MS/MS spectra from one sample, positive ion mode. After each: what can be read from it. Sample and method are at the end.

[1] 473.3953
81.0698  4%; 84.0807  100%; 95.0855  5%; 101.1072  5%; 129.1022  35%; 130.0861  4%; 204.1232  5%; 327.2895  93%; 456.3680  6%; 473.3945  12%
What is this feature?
Level 4: C26H53N2O5+. It comes off at 538 s.
Annotated peaks: 84.0807 = C5H10N+; 95.0855 = C7H11+; 101.1072 = C5H13N2+; 129.1022 = C6H13N2O+; 204.1232 = C9H18NO4+; 327.2895 = C20H39O3+; 456.3680 = C26H50NO5+ loss of NH3; 473.3945 = C26H53N2O5+ precursor

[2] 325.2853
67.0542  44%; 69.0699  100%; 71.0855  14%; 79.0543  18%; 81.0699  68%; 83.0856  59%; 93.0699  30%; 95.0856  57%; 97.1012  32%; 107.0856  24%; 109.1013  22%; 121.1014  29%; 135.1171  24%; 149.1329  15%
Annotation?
The ion is C19H37N2O2+. It comes off at 538 s.
Annotated peaks: 67.0542 = C5H7+; 69.0699 = C5H9+; 71.0855 = C5H11+; 79.0543 = C6H7+; 81.0699 = C6H9+; 83.0856 = C6H11+; 93.0699 = C7H9+; 95.0856 = C7H11+; 97.1012 = C7H13+; 107.0856 = C8H11+; 109.1013 = C8H13+; 121.1014 = C9H13+; 135.1171 = C10H15+; 149.1329 = C11H17+

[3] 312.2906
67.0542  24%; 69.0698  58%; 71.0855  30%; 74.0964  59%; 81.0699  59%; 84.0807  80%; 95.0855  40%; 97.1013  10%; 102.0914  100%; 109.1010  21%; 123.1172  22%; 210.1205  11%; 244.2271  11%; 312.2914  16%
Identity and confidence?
The ion is C19H38NO2+. It comes off at 539 s.
Annotated peaks: 67.0542 = C5H7+; 69.0698 = C5H9+; 71.0855 = C5H11+; 74.0964 = C4H12N+; 81.0699 = C6H9+; 84.0807 = C5H10N+; 95.0855 = C7H11+; 97.1013 = C7H13+; 102.0914 = C5H12NO+; 109.1010 = C8H13+; 123.1172 = C9H15+; 244.2271 = C14H30NO2+ loss of C5H8; 312.2914 = C19H38NO2+ precursor

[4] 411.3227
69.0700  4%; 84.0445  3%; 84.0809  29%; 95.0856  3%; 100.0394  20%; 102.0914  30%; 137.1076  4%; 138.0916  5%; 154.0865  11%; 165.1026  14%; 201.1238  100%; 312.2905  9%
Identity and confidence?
The ion is C23H43N2O4+. It comes off at 540 s.
Annotated peaks: 69.0700 = C5H9+; 84.0809 = C5H10N+; 100.0394 = C4H6NO2+; 102.0914 = C5H12NO+; 137.1076 = C8H13N2+; 138.0916 = C8H12NO+; 154.0865 = C8H12NO2+; 165.1026 = C9H13N2O+; 201.1238 = C9H17N2O3+; 312.2905 = C19H38NO2+ loss of C4H5NO2

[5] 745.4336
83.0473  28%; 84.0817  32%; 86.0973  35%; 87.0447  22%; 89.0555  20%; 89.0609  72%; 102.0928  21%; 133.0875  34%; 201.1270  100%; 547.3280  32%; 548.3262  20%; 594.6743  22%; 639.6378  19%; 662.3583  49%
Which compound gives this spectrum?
Unknown. It comes off at 542 s.

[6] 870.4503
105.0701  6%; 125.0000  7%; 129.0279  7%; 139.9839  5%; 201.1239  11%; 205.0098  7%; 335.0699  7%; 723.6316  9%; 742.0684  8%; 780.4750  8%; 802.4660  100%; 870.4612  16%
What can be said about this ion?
No annotation. It comes off at 542 s.

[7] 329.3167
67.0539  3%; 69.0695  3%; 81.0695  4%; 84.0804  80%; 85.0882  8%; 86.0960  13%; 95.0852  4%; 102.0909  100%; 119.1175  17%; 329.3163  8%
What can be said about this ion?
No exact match. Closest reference: Lys-C14:0, CCCCCCCCCCCCCC(=O)NC(CCCCN)C(=O)O ([M+H]+ 357.3112), shifted by -27.9949 (-CO). (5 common, 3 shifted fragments) That gives C19H40N2O2 ([M+H]+). The scaffold is a hypothesis. It comes off at 543 s.
Annotated peaks: 81.0695 = C6H9+; 84.0804 = C5H10N+; 95.0852 = C7H11+; 102.0909 = C5H12NO+; 119.1175 = C5H15N2O+; 329.3163 = C19H41N2O2+ precursor

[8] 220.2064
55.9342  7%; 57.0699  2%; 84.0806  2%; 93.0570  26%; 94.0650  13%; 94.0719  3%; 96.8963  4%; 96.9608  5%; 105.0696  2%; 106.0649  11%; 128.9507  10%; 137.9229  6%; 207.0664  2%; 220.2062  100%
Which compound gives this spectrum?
The ion is C15H26N+. Likely class: Pyridines and derivatives. It comes off at 544 s.
Annotated peaks: 57.0699 = C4H9+; 84.0806 = C5H10N+; 93.0570 = C6H7N+•; 94.0650 = C6H8N+; 105.0696 = C8H9+; 106.0649 = C7H8N+; 220.2062 = C15H26N+ precursor

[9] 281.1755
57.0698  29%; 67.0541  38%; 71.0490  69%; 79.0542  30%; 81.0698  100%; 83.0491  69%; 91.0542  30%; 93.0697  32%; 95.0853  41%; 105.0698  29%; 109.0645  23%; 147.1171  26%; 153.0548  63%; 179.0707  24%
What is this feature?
The ion is C16H25O4+. It comes off at 546 s.
Annotated peaks: 57.0698 = C4H9+; 67.0541 = C5H7+; 71.0490 = C4H7O+; 79.0542 = C6H7+; 81.0698 = C6H9+; 83.0491 = C5H7O+; 91.0542 = C7H7+; 93.0697 = C7H9+; 95.0853 = C7H11+; 105.0698 = C8H9+; 109.0645 = C7H9O+; 147.1171 = C11H15+; 153.0548 = C8H9O3+; 179.0707 = C10H11O3+

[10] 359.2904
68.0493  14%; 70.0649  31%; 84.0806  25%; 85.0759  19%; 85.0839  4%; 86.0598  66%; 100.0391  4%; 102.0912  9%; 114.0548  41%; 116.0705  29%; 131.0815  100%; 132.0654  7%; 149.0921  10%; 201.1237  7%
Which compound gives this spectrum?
Ion C19H39N2O4+, likely [M+H]+ of C19H38N2O4; structure open. It comes off at 546 s.
Annotated peaks: 68.0493 = C4H6N+; 70.0649 = C4H8N+; 84.0806 = C5H10N+; 85.0759 = C4H9N2+; 86.0598 = C4H8NO+; 100.0391 = C4H6NO2+; 102.0912 = C5H12NO+; 114.0548 = C5H8NO2+; 116.0705 = C5H10NO2+; 131.0815 = C5H11N2O2+; 132.0654 = C5H10NO3+; 149.0921 = C5H13N2O3+; 201.1237 = C9H17N2O3+

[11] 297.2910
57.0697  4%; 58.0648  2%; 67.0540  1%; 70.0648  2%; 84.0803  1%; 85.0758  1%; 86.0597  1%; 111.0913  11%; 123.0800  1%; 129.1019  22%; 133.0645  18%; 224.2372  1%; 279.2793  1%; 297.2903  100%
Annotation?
The ion is C18H37N2O+. It comes off at 547 s.
Annotated peaks: 57.0697 = C4H9+; 58.0648 = C3H8N+; 67.0540 = C5H7+; 70.0648 = C4H8N+; 84.0803 = C5H10N+; 85.0758 = C4H9N2+; 86.0597 = C4H8NO+; 111.0913 = C6H11N2+; 123.0800 = C8H11O+; 129.1019 = C6H13N2O+; 224.2372 = C15H30N+ loss of C3H7NO; 279.2793 = C18H35N2+ loss of H2O; 297.2903 = C18H37N2O+ precursor

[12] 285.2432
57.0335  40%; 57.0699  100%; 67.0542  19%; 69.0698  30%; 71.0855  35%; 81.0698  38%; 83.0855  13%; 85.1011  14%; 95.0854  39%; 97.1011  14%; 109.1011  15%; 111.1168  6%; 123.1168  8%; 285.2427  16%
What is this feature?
C17H34O4, seen as [M+H-H2O]+: MG 14:0. Compound class: monoacylglycerol. It comes off at 555 s.
Annotated peaks: 57.0335 = C3H5O+; 57.0699 = C4H9+; 67.0542 = C5H7+; 69.0698 = C5H9+; 71.0855 = C5H11+; 81.0698 = C6H9+; 83.0855 = C6H11+; 85.1011 = C6H13+; 95.0854 = C7H11+; 97.1011 = C7H13+; 109.1011 = C8H13+; 111.1168 = C8H15+; 123.1168 = C9H15+; 285.2427 = C17H33O3+ precursor

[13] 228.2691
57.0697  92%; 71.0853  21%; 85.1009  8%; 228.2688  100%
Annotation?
The ion is C15H34N+. Likely class: Organonitrogen compounds. It comes off at 555 s.
Annotated peaks: 57.0697 = C4H9+; 71.0853 = C5H11+; 85.1009 = C6H13+; 228.2688 = C15H34N+ precursor

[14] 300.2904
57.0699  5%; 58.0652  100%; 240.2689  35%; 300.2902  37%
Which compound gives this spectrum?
The ion is C18H38NO2+. It comes off at 555 s.
Ranked candidates: acetyloxy-dimethyl-tetradecylazanium, CCCCCCCCCCCCCC[N+](C)(C)OC(C)=O as [M]+ (5%); 2-[dimethyl(tetradecyl)azaniumyl]acetate, CCCCCCCCCCCCCC[N+](C)(C)CC(=O)[O-] as [M+H]+ (5%); none of these (90%)
Annotated peaks: 57.0699 = C4H9+; 58.0652 = C3H8N+; 240.2689 = C16H34N+ loss of C2H4O2; 300.2902 = C18H38NO2+ precursor

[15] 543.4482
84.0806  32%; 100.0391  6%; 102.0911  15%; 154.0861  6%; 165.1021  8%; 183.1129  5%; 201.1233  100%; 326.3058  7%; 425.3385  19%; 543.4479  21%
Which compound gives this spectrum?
Ion C29H59N4O5+, likely [M+H]+ of C29H58N4O5; structure open. Likely class: Fatty Acyls. It comes off at 556 s.
Ranked candidates for C29H58N4O5 [M+H]+: CC(C)CCCCCCCCCCCC(=O)N(O)CCCCCNC(=O)CCC(=O)N(O)CCCCCN (in silico) (16%); CCCCCCCCCCCCCCC(=O)N(O)CCCCCNC(=O)CCC(=O)N(O)CCCCCN (in silico) (3%); none of these (81%)
Annotated peaks: 84.0806 = C5H10N+; 100.0391 = C4H6NO2+; 102.0911 = C5H12NO+; 154.0861 = C8H12NO2+; 165.1021 = C9H13N2O+; 183.1129 = C9H15N2O2+; 201.1233 = C9H17N2O3+; 326.3058 = C20H40NO2+; 425.3385 = C24H45N2O4+; 543.4479 = C29H59N4O5+ precursor

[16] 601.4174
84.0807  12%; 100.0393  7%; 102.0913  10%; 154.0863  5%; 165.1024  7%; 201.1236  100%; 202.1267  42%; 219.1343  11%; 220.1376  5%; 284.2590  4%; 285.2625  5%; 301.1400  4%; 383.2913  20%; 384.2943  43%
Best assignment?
Ion C30H57N4O8+, likely [M+H]+ of C30H56N4O8; structure open. Likely class: Fatty Acyls. It comes off at 557 s.
Ranked candidates for C30H56N4O8 [M+H]+: tenacibactin H, CC(C)CCCCCCCCC(=O)N(O)CCCCCNC(=O)CCC(=O)N(O)CCCCCNC(=O)CCC(=O)O (9%); CCCCCCCCCCCC(=O)N(O)CCCCCNC(=O)CCC(=O)N(O)CCCCCNC(=O)CCC(=O)O (in silico) (3%); none of these (88%)
Annotated peaks: 84.0807 = C5H10N+; 100.0393 = C4H6NO2+; 102.0913 = C5H12NO+; 154.0863 = C8H12NO2+; 165.1024 = C9H13N2O+; 201.1236 = C9H17N2O3+; 219.1343 = C9H19N2O4+; 383.2913 = C21H39N2O4+

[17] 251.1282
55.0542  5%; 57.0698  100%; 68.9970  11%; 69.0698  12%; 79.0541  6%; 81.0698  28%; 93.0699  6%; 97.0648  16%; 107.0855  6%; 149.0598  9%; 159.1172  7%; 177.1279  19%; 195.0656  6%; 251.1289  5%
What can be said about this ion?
Ion C14H19O4+, likely [M+H]+ of C14H18O4; structure open. It comes off at 557 s.
Ranked candidates for C14H18O4 [M+H]+: 3,6-ditert-butylfuro[3,2-b]furan-2,5-dione, CC(C)(C)C1=C2OC(=O)C(C(C)(C)C)=C2OC1=O (10%); 1,4-ditert-butylfuro[3,4-c]furan-3,6-dione, CC(C)(C)C1=C2C(=O)OC(C(C)(C)C)=C2C(=O)O1 (7%); C=CC1(C)COC(=O)C12OC(C(C)CC)=CC2=O (6%); none of these (77%)
Annotated peaks: 55.0542 = C4H7+; 57.0698 = C4H9+; 68.9970 = C3HO2+; 69.0698 = C5H9+; 79.0541 = C6H7+; 81.0698 = C6H9+; 93.0699 = C7H9+; 97.0648 = C6H9O+; 107.0855 = C8H11+; 149.0598 = C9H9O2+; 159.1172 = C12H15+ loss of C2H4O4; 177.1279 = C12H17O+ loss of C2H2O3; 195.0656 = C10H11O4+ loss of C4H8; 251.1289 = C14H19O4+ precursor

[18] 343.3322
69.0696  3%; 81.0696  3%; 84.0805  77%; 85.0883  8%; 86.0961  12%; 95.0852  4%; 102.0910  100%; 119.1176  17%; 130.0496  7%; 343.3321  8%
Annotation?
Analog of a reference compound (CCCCCCCCCCCCCCC(=O)NC(CCCCN)C(=O)O); mass difference -27.9949, -CO. 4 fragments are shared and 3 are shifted. So [M+H]+ of C20H42N2O2. The formula is firmer than the structure. It comes off at 558 s.
Annotated peaks: 81.0696 = C6H9+; 84.0805 = C5H10N+; 95.0852 = C7H11+; 102.0910 = C5H12NO+; 119.1176 = C5H15N2O+; 343.3321 = C20H43N2O2+ precursor

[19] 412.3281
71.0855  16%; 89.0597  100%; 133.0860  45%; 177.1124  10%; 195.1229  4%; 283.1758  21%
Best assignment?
Ion C20H46NO7+, likely [M+NH4]+ of C20H42O7; structure open. Likely class: Organooxygen compounds. It comes off at 559 s.
Ranked candidates for C20H42O7 [M+NH4]+: CCCCCCCCOCCOCCOCCOCCOCCOCCO (47%); CCCCC(CC)COCCOCCOCCOCCOCCOCCO (4%); none of these (49%)
Annotated peaks: 71.0855 = C5H11+; 89.0597 = C4H9O2+; 133.0860 = C6H13O3+; 177.1124 = C8H17O4+; 283.1758 = C12H27O7+

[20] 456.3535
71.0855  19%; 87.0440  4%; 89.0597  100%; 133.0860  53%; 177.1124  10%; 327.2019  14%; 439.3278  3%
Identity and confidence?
Ion C22H50NO8+, likely [M+NH4]+ of C22H46O8; structure open. Likely class: Organooxygen compounds. It comes off at 560 s.
Ranked candidates for C22H46O8 [M+NH4]+: CCCCCCCCOCCOCCOCCOCCOCCOCCOCCO (47%); CCCCC(CC)COCCOCCOCCOCCOCCOCCOCCO (9%); none of these (44%)
Annotated peaks: 71.0855 = C5H11+; 89.0597 = C4H9O2+; 133.0860 = C6H13O3+; 177.1124 = C8H17O4+; 327.2019 = C14H31O8+

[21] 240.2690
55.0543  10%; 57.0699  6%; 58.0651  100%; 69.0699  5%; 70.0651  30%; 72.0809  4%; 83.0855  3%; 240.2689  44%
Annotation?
The ion is C16H34N+. It comes off at 561 s.
Annotated peaks: 55.0543 = C4H7+; 57.0699 = C4H9+; 58.0651 = C3H8N+; 69.0699 = C5H9+; 70.0651 = C4H8N+; 240.2689 = C16H34N+ precursor

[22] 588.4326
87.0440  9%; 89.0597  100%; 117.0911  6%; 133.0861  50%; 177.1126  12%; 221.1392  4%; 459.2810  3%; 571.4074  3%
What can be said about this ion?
Ion C28H62NO11+, likely [M+NH4]+ of C28H58O11; structure open. Likely class: Organooxygen compounds. It comes off at 561 s.
Ranked candidates for C28H58O11 [M+NH4]+: CCCCCCCCOCCOCCOCCOCCOCCOCCOCCOCCOCCOCCO (35%); CCCCC(CC)COCCOCCOCCOCCOCCOCCOCCOCCOCCOCCO (7%); none of these (58%)
Annotated peaks: 87.0440 = C4H7O2+; 89.0597 = C4H9O2+; 117.0911 = C6H13O2+; 133.0861 = C6H13O3+; 177.1126 = C8H17O4+; 221.1392 = C10H21O5+

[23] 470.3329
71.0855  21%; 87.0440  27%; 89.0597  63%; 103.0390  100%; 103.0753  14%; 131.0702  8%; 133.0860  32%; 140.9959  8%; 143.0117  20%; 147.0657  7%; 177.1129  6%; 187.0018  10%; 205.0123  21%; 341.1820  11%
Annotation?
Ion C22H48NO9+, likely [M+NH4]+ of C22H44O9; structure open. Likely class: Carboxylic acids and derivatives. It comes off at 562 s.
Annotated peaks: 71.0855 = C5H11+; 87.0440 = C4H7O2+; 89.0597 = C4H9O2+; 103.0390 = C4H7O3+; 103.0753 = C5H11O2+; 131.0702 = C6H11O3+; 133.0860 = C6H13O3+; 147.0657 = C6H11O4+; 177.1129 = C8H17O4+; 341.1820 = C14H29O9+

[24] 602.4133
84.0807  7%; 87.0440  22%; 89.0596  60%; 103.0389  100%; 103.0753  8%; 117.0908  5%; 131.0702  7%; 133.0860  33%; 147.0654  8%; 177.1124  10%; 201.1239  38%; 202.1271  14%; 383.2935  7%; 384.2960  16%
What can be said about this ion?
Ion C28H60NO12+, likely [M+NH4]+ of C28H56O12; structure open. Likely class: Carboxylic acids and derivatives. It comes off at 563 s.
Ranked candidates for C28H56O12 [M+NH4]+: CCCCCCCCOCCOCCOCCOCCOCCOCCOCCOCCOCCOCC(=O)O (43%); CCCCOCCOCCOCCOCCOCCOCCOCCOCCOCCOCC(=O)OC(C)(C)C (8%); none of these (49%)
Annotated peaks: 87.0440 = C4H7O2+; 89.0596 = C4H9O2+; 103.0389 = C4H7O3+; 103.0753 = C5H11O2+; 117.0908 = C6H13O2+; 131.0702 = C6H11O3+; 133.0860 = C6H13O3+; 147.0654 = C6H11O4+; 177.1124 = C8H17O4+

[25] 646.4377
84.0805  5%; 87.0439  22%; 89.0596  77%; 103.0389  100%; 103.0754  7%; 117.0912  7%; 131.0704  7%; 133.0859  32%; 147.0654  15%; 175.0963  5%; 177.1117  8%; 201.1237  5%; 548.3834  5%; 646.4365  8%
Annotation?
Ion C30H64NO13+, likely [M+NH4]+ of C30H60O13; structure open. Likely class: Carboxylic acids and derivatives. It comes off at 563 s.
Ranked candidates for C30H60O13 [M+NH4]+: CCCCCCCCOCCOCCOCCOCCOCCOCCOCCOCCOCCOCCOCC(=O)O (23%); CCCCOCCOCCOCCOCCOCCOCCOCCOCCOCCOCCOCC(=O)OC(C)(C)C (22%); none of these (55%)
Annotated peaks: 87.0439 = C4H7O2+; 89.0596 = C4H9O2+; 103.0389 = C4H7O3+; 103.0754 = C5H11O2+; 117.0912 = C6H13O2+; 131.0704 = C6H11O3+; 133.0859 = C6H13O3+; 147.0654 = C6H11O4+; 175.0963 = C8H15O4+; 177.1117 = C8H17O4+; 646.4365 = C30H64NO13+ precursor

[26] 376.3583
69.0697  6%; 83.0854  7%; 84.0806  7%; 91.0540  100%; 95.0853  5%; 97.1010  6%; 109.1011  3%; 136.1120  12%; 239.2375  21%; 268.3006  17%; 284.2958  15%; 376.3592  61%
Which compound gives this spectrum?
Ion C25H46NO+, likely [M]+ of C25H46NO; structure open. Likely class: Benzene and substituted derivatives. It comes off at 563 s.
Ranked candidates for C25H46NO [M]+: CCCCCCCCCCCCCCCC(O)[N+](C)(C)Cc1ccccc1 (in silico) (9%); CCCCCCCCCCCCC(O)CCC[N+](C)(C)Cc1ccccc1 (in silico) (5%); benzyl-(2-hydroxyhexadecan-3-yl)-dimethylazanium, CCCCCCCCCCCCCC(C(C)O)[N+](C)(C)Cc1ccccc1 (4%); benzyl-(2-hydroxyhexadecyl)-dimethylazanium, CCCCCCCCCCCCCCC(O)C[N+](C)(C)Cc1ccccc1 (3%); none of these (79%)
Annotated peaks: 69.0697 = C5H9+; 83.0854 = C6H11+; 84.0806 = C5H10N+; 91.0540 = C7H7+; 95.0853 = C7H11+; 97.1010 = C7H13+; 136.1120 = C9H14N+; 239.2375 = C16H31O+; 268.3006 = C18H38N+; 284.2958 = C18H38NO+ loss of C7H8; 376.3592 = C25H46NO+ precursor

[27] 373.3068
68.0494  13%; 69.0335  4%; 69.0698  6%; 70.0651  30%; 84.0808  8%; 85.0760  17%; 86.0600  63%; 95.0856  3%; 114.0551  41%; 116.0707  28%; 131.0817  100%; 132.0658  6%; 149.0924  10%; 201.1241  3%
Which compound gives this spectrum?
Ion C20H41N2O4+, likely [M+H]+ of C20H40N2O4; structure open. It comes off at 564 s.
Annotated peaks: 68.0494 = C4H6N+; 69.0335 = C4H5O+; 69.0698 = C5H9+; 70.0651 = C4H8N+; 84.0808 = C5H10N+; 85.0760 = C4H9N2+; 86.0600 = C4H8NO+; 114.0551 = C5H8NO2+; 116.0707 = C5H10NO2+; 131.0817 = C5H11N2O2+; 132.0658 = C5H10NO3+; 149.0924 = C5H13N2O3+

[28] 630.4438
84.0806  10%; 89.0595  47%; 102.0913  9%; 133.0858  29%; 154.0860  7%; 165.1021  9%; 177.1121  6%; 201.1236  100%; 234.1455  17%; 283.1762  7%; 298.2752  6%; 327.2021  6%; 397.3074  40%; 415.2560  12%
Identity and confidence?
Ion C31H60N5O8+, likely [M+H]+ of C31H59N5O8; structure open. It comes off at 564 s.
Ranked candidates for C31H59N5O8 [M+H]+: CC(C)CCCCCCCCCC(=O)N(O)CCCCCNC(=O)CCC(=O)N(O)CCCCCNC(=O)CCC(=O)NO (in silico) (14%); CCCCCCCCCCCCC(=O)N(O)CCCCCNC(=O)CCC(=O)N(O)CCCCCNC(=O)CCC(=O)NO (in silico) (7%); none of these (79%)
Annotated peaks: 84.0806 = C5H10N+; 102.0913 = C5H12NO+; 154.0860 = C8H12NO2+; 165.1021 = C9H13N2O+; 201.1236 = C9H17N2O3+; 234.1455 = C9H20N3O4+; 298.2752 = C18H36NO2+; 397.3074 = C22H41N2O4+; 415.2560 = C19H35N4O6+

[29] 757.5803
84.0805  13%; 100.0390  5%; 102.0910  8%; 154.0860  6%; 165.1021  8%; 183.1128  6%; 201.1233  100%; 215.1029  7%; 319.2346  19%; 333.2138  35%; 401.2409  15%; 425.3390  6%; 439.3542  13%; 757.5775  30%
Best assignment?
Ion C39H77N6O8+, likely [M+H]+ of C39H76N6O8; structure open. Likely class: Fatty Acyls. It comes off at 566 s.
Ranked candidates for C39H76N6O8 [M+H]+: CCCCCCCCCCCCCCCC(=O)N(O)CCCCCNC(=O)CCC(=O)N(O)CCCCCNC(=O)CCC(=O)N(O)CCCCCN (25%); CCCCCCCCCCCCCCCCCC(=O)N(O)CCCNC(=O)CCC(=O)N(O)CCCCCNC(=O)CCC(=O)N(O)CCCCCN (in silico) (3%); none of these (72%)
Annotated peaks: 84.0805 = C5H10N+; 100.0390 = C4H6NO2+; 102.0910 = C5H12NO+; 154.0860 = C8H12NO2+; 165.1021 = C9H13N2O+; 183.1128 = C9H15N2O2+; 201.1233 = C9H17N2O3+; 215.1029 = C9H15N2O4+; 319.2346 = C14H31N4O4+; 333.2138 = C14H29N4O5+; 425.3390 = C24H45N2O4+; 439.3542 = C25H47N2O4+; 757.5775 = C39H77N6O8+ precursor

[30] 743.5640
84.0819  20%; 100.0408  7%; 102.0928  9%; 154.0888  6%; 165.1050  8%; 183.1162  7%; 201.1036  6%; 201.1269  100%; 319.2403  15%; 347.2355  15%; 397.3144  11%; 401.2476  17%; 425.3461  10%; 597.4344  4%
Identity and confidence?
Ion C38H75N6O8+, likely [M+H]+ of C38H74N6O8; structure open. Likely class: Fatty Acyls. It comes off at 568 s.
Ranked candidates for C38H74N6O8 [M+H]+: CC(C)CCCCCCCCCCCC(=O)N(O)CCCCCNC(=O)CCC(=O)N(O)CCCCCNC(=O)CCC(=O)N(O)CCCCCN (30%); none of these (70%)
Annotated peaks: 183.1162 = C14H15+; 201.1269 = C14H17O+; 347.2355 = C23H29N3+•; 397.3144 = C16H41N6O5+; 401.2476 = C28H33O2+; 425.3461 = C18H45N6O5+

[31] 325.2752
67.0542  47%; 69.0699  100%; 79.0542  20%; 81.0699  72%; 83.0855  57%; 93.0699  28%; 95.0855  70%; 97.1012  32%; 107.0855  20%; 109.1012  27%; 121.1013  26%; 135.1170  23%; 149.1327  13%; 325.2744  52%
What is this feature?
The ion is C20H37O3+. Likely class: Glycerolipids. It comes off at 569 s.
Annotated peaks: 67.0542 = C5H7+; 69.0699 = C5H9+; 79.0542 = C6H7+; 81.0699 = C6H9+; 83.0855 = C6H11+; 93.0699 = C7H9+; 95.0855 = C7H11+; 97.1012 = C7H13+; 107.0855 = C8H11+; 109.1012 = C8H13+; 121.1013 = C9H13+; 135.1170 = C10H15+; 149.1327 = C11H17+; 325.2744 = C20H37O3+ precursor

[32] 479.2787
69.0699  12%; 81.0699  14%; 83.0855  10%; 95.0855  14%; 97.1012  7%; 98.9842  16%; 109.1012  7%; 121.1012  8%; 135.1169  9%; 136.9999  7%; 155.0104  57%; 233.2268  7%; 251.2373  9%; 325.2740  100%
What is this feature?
The ion is C23H44O8P+. Likely class: Glycerophospholipids. It comes off at 569 s.
Annotated peaks: 69.0699 = C5H9+; 81.0699 = C6H9+; 83.0855 = C6H11+; 95.0855 = C7H11+; 97.1012 = C7H13+; 98.9842 = H4O4P+; 109.1012 = C8H13+; 121.1012 = C9H13+; 135.1169 = C10H15+; 136.9999 = C3H6O4P+; 155.0104 = C3H8O5P+; 233.2268 = C17H29+; 251.2373 = C17H31O+; 325.2740 = C20H37O3+

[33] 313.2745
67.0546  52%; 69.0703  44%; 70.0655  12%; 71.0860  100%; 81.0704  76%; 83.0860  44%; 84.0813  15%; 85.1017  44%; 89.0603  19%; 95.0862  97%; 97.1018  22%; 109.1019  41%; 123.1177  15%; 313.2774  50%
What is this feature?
Formula only (level 4): ion C19H37O3+; adduct uncertain. It comes off at 573 s.
Annotated peaks: 67.0546 = C5H7+; 69.0703 = C5H9+; 71.0860 = C5H11+; 81.0704 = C6H9+; 83.0860 = C6H11+; 85.1017 = C6H13+; 95.0862 = C7H11+; 97.1018 = C7H13+; 109.1019 = C8H13+; 123.1177 = C9H15+; 313.2774 = C19H37O3+ precursor

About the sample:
Species: Streptomyces coelicolor
Mass spectrometer: Orbitrap ID-X
Sample metadata: method: Orbitrap ID-X LC-MS/MS; extract: butanol
Project: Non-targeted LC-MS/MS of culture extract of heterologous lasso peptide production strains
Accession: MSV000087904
